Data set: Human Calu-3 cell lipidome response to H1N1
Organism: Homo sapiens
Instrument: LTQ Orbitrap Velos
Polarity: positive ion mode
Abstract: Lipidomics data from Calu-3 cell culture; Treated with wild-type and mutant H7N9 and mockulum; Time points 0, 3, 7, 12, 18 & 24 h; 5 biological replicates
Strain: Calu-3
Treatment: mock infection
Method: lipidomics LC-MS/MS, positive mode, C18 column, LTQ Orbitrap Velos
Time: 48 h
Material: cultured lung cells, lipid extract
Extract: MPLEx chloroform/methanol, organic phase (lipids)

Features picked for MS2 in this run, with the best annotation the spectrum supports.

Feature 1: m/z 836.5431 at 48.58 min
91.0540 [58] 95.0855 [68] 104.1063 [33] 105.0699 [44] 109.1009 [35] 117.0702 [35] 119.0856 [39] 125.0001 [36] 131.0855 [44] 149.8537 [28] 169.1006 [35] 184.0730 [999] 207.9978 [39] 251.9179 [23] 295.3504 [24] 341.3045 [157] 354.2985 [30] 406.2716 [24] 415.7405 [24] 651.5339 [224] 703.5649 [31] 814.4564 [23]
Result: Ion C46H79NO10P+, likely [M+H]+ of C46H78NO10P; structure open.
Peak assignments: 341.3045: C21H41O3+ | 184.0730: C5H15NO4P+ | 131.0855: C10H11+ | 105.0699: C8H9+ | 95.0855: C7H11+ | 91.0540: C7H7+

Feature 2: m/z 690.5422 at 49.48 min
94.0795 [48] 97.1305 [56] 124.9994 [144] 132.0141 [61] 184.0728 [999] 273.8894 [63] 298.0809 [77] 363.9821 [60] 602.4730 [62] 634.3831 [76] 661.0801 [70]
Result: [M+H]+ of PC O-30:1, C38H76NO7P (rule-based lipid annotation).
Peak assignments: 184.0728: C5H15NO4P+ | 124.9994: C2H6O4P+

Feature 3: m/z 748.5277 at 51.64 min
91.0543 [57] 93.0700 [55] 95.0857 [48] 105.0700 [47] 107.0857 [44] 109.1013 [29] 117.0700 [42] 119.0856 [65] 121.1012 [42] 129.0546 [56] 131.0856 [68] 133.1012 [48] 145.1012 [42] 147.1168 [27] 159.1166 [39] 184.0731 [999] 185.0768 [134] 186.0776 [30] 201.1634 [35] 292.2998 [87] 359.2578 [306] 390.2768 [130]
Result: Composition C43H75NO7P+; not identified further.
Peak assignments: 390.2768: C20H41NO4P+ | 359.2578: C23H35O3+ | 292.2998: C20H38N+ | 184.0731: C5H15NO4P+ | 145.1012: C11H13+ | 133.1012: C10H13+ | 131.0856: C10H11+ | 129.0546: C6H9O3+ | 121.1012: C9H13+ | 119.0856: C9H11+ | 117.0700: C9H9+ | 107.0857: C8H11+ | 105.0700: C8H9+ | 95.0857: C7H11+ | 93.0700: C7H9+ | 91.0543: C7H7+

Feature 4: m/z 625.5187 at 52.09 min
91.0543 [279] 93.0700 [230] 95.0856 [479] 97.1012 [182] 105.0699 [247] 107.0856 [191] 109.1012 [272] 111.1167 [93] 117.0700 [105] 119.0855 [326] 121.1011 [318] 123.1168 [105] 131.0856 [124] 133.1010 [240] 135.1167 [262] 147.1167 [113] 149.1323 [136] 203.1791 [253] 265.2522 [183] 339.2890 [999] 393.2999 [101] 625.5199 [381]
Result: Ion C41H69O4+, likely [M+H-H2O]+ of C41H70O5; structure open. Class: Glycerolipids.
Peak assignments: 625.5199: precursor | 393.2999: C24H41O4+ | 339.2890: C21H39O3+ | 265.2522: C18H33O+ | 203.1791: C15H23+ | 149.1323: C11H17+ | 147.1167: C11H15+ | 135.1167: C10H15+ | 133.1010: C10H13+ | 131.0856: C10H11+ | 123.1168: C9H15+ | 121.1011: C9H13+ | 119.0855: C9H11+ | 117.0700: C9H9+ | 111.1167: C8H15+ | 109.1012: C8H13+ | 107.0856: C8H11+ | 105.0699: C8H9+ | 97.1012: C7H13+ | 95.0856: C7H11+ | 93.0700: C7H9+ | 91.0543: C7H7+

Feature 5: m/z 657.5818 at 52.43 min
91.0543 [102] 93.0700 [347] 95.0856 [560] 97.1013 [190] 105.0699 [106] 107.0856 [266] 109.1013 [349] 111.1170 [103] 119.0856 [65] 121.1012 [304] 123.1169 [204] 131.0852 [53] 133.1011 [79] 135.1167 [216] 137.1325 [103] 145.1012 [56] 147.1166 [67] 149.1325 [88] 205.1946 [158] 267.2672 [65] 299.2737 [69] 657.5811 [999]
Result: Ion C43H77O4+, likely [M+H-H2O]+ of C43H78O5; structure open. Class: Glycerolipids.
Peak assignments: 657.5811: precursor | 299.2737: C22H35+ | 267.2672: C18H35O+ | 205.1946: C15H25+ | 149.1325: C11H17+ | 147.1166: C11H15+ | 145.1012: C11H13+ | 137.1325: C10H17+ | 135.1167: C10H15+ | 133.1011: C10H13+ | 131.0852: C10H11+ | 123.1169: C9H15+ | 121.1012: C9H13+ | 119.0856: C9H11+ | 111.1170: C8H15+ | 109.1013: C8H13+ | 107.0856: C8H11+ | 105.0699: C8H9+ | 97.1013: C7H13+ | 95.0856: C7H11+ | 93.0700: C7H9+ | 91.0543: C7H7+

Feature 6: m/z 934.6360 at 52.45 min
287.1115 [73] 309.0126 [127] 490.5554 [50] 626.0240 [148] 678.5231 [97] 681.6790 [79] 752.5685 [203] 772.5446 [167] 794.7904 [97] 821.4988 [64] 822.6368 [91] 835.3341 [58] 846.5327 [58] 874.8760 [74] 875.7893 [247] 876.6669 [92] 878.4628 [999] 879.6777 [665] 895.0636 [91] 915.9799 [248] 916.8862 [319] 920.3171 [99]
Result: No confident match or formula.

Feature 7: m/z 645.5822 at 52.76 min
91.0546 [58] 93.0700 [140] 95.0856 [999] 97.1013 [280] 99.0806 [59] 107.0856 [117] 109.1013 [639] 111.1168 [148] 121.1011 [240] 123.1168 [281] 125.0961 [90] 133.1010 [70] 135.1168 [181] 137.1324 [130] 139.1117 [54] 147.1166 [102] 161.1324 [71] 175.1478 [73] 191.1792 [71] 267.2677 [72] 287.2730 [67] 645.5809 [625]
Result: Ion C42H77O4+, likely [M+H-H2O]+ of C42H78O5; structure open. Class: Glycerolipids.
Peak assignments: 645.5809: precursor | 287.2730: C21H35+ | 267.2677: C18H35O+ | 191.1792: C14H23+ | 175.1478: C13H19+ | 161.1324: C12H17+ | 147.1166: C11H15+ | 139.1117: C9H15O+ | 137.1324: C10H17+ | 135.1168: C10H15+ | 133.1010: C10H13+ | 125.0961: C8H13O+ | 123.1168: C9H15+ | 121.1011: C9H13+ | 111.1168: C8H15+ | 109.1013: C8H13+ | 107.0856: C8H11+ | 99.0806: C6H11O+ | 97.1013: C7H13+ | 95.0856: C7H11+ | 93.0700: C7H9+ | 91.0546: C7H7+

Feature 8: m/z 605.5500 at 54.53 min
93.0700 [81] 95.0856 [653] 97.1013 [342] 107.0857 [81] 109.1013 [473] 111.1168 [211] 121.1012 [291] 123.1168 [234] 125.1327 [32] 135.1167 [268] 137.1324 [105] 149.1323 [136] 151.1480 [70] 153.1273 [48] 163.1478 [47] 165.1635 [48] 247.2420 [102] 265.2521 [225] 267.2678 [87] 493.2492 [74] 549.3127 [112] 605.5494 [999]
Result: Ion C39H73O4+, likely [M+H-H2O]+ of C39H74O5; structure open. Class: Glycerolipids.
Peak assignments: 605.5494: precursor | 267.2678: C18H35O+ | 265.2521: C18H33O+ | 247.2420: C18H31+ | 165.1635: C12H21+ | 163.1478: C12H19+ | 153.1273: C10H17O+ | 151.1480: C11H19+ | 149.1323: C11H17+ | 137.1324: C10H17+ | 135.1167: C10H15+ | 125.1327: C9H17+ | 123.1168: C9H15+ | 121.1012: C9H13+ | 111.1168: C8H15+ | 109.1013: C8H13+ | 107.0857: C8H11+ | 97.1013: C7H13+ | 95.0856: C7H11+ | 93.0700: C7H9+

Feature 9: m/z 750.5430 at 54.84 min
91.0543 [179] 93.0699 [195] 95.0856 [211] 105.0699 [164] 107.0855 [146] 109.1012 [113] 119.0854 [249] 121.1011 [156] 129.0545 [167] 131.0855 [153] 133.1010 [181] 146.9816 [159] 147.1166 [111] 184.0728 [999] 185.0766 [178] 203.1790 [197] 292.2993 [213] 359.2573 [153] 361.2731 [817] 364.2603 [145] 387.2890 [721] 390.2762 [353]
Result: Composition C43H77NO7P+; not identified further. Class: Glycerophospholipids.
Peak assignments: 390.2762: C20H41NO4P+ | 387.2890: C25H39O3+ | 364.2603: C18H39NO4P+ | 361.2731: C23H37O3+ | 359.2573: C23H35O3+ | 292.2993: C20H38N+ | 203.1790: C15H23+ | 184.0728: C5H15NO4P+ | 147.1166: C11H15+ | 133.1010: C10H13+ | 131.0855: C10H11+ | 129.0545: C6H9O3+ | 121.1011: C9H13+ | 119.0854: C9H11+ | 109.1012: C8H13+ | 107.0855: C8H11+ | 105.0699: C8H9+ | 95.0856: C7H11+ | 93.0699: C7H9+ | 91.0543: C7H7+

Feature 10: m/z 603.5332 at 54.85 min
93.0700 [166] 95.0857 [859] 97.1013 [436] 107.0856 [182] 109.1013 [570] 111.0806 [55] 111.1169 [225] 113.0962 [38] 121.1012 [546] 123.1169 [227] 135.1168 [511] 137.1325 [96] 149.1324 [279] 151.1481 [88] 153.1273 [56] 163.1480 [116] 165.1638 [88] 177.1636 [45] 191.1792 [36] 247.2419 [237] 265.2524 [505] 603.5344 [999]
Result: Ion C39H71O4+, likely [M+H-H2O]+ of C39H72O5; structure open. Class: Glycerolipids.
Peak assignments: 603.5344: precursor | 265.2524: C18H33O+ | 247.2419: C18H31+ | 191.1792: C14H23+ | 177.1636: C13H21+ | 165.1638: C12H21+ | 163.1480: C12H19+ | 153.1273: C10H17O+ | 151.1481: C11H19+ | 149.1324: C11H17+ | 137.1325: C10H17+ | 135.1168: C10H15+ | 123.1169: C9H15+ | 121.1012: C9H13+ | 113.0962: C7H13O+ | 111.1169: C8H15+ | 111.0806: C7H11O+ | 109.1013: C8H13+ | 107.0856: C8H11+ | 97.1013: C7H13+ | 95.0857: C7H11+ | 93.0700: C7H9+

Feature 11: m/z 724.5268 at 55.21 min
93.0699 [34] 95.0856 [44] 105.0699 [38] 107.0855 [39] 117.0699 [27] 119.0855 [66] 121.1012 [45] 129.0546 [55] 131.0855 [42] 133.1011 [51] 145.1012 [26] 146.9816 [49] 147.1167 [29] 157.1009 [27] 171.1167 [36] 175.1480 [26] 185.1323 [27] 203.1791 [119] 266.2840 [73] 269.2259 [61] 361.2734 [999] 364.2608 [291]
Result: Composition C41H75NO7P+; not identified further. Class: Glycerophospholipids.
Peak assignments: 364.2608: C18H39NO4P+ | 361.2734: C23H37O3+ | 269.2259: C20H29+ | 266.2840: C18H36N+ | 203.1791: C15H23+ | 133.1011: C10H13+ | 131.0855: C10H11+ | 129.0546: C6H9O3+ | 121.1012: C9H13+ | 119.0855: C9H11+ | 95.0856: C7H11+

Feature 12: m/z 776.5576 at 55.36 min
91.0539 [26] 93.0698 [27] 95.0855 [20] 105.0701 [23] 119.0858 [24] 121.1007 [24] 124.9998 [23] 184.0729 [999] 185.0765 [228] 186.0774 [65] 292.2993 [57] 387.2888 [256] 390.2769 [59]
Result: Composition C45H79NO7P+; not identified further. Class: Glycerophospholipids.
Peak assignments: 390.2769: C20H41NO4P+ | 387.2888: C25H39O3+ | 292.2993: C20H38N+ | 184.0729: C5H15NO4P+
